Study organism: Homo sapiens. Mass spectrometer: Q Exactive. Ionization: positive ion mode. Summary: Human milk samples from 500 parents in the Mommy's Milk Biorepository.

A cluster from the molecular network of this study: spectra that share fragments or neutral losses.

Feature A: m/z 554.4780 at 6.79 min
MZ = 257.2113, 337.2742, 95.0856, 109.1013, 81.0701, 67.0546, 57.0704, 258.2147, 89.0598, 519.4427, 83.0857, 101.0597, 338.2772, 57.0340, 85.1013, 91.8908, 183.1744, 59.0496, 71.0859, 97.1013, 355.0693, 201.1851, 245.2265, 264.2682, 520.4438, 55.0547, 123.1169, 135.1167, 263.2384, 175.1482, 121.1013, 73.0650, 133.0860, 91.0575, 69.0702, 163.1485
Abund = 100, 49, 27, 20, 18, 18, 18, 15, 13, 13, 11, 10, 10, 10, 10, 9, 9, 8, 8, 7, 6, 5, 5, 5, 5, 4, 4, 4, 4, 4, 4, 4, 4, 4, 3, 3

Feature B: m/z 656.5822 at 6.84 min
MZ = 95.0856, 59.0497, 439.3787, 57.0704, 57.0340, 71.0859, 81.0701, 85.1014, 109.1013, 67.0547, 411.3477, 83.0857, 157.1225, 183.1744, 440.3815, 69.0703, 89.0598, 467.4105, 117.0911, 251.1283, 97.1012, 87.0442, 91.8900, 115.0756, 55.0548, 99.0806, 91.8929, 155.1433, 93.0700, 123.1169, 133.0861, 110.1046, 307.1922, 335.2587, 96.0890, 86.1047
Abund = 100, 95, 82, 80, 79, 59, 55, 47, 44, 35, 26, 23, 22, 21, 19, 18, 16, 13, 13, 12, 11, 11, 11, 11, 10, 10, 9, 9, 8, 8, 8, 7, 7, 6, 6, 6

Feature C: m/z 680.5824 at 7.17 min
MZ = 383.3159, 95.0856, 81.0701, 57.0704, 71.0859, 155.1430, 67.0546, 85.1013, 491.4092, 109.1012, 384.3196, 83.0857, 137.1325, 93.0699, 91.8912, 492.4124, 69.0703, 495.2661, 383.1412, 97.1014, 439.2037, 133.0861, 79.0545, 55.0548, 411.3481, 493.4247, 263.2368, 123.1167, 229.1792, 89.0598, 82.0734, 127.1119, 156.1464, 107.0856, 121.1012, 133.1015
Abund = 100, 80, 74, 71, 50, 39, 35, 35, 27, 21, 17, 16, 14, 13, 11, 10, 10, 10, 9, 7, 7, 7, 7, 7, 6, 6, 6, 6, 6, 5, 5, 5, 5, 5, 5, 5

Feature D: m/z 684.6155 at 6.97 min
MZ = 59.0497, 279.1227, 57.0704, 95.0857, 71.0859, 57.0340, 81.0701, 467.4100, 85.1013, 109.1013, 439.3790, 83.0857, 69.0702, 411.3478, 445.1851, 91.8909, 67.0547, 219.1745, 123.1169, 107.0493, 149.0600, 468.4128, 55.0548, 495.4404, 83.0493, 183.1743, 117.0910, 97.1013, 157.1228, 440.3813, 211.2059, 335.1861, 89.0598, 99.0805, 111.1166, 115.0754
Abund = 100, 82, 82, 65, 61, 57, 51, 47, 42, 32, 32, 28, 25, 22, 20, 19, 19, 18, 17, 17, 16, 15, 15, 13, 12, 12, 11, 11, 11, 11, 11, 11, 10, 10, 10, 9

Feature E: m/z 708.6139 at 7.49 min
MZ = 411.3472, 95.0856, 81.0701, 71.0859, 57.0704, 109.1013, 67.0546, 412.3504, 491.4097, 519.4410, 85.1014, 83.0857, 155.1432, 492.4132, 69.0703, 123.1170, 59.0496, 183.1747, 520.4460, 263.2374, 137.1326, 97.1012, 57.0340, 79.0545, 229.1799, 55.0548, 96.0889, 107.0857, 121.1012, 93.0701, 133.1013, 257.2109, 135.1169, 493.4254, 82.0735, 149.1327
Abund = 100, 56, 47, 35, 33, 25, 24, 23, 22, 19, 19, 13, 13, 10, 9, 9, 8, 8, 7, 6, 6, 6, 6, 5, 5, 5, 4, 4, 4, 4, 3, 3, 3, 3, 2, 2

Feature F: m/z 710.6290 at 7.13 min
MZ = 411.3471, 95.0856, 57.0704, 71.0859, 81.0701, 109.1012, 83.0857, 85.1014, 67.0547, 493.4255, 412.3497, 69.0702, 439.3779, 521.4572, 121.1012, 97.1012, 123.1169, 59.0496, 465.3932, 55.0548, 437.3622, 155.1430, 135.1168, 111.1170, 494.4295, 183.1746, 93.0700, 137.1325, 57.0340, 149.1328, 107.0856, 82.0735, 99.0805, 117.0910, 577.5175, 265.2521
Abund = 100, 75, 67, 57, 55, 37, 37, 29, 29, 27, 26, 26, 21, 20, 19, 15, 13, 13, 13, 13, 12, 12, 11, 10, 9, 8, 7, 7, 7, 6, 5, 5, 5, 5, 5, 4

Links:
E to F: +2.0151, +H2
C to E: +28.0315, +C2H4
A to E: +154.1359, +C10H18O
B to E: +52.0317, +C4H4
B to D: +28.0333, +C2H4

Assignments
E: Level 3: TG 40:2 | C43H78O6 | [M+NH4]+.
F: triacylglycerol; TG 40:1; C43H80O6; [M+NH4]+.
C: [M+NH4]+ of TG 38:2, C41H74O6 (rule-based lipid annotation). Only the total of carbons and double bonds is known.
A: diacylglycerol; DG 12:0_18:2; C33H60O5; [M+NH4]+.
B: Level 3: TG 36:0 | C39H74O6 | [M+NH4]+.
D: Peaks explained: 95.0857 C7H11+, 81.0701 C6H9+, 71.0859 C5H11+, 59.0497 C3H7O+, 57.0704 C4H9+, 57.0340 C3H5O+. Lipid: TG 38:0 (C41H78O6, [M+NH4]+).
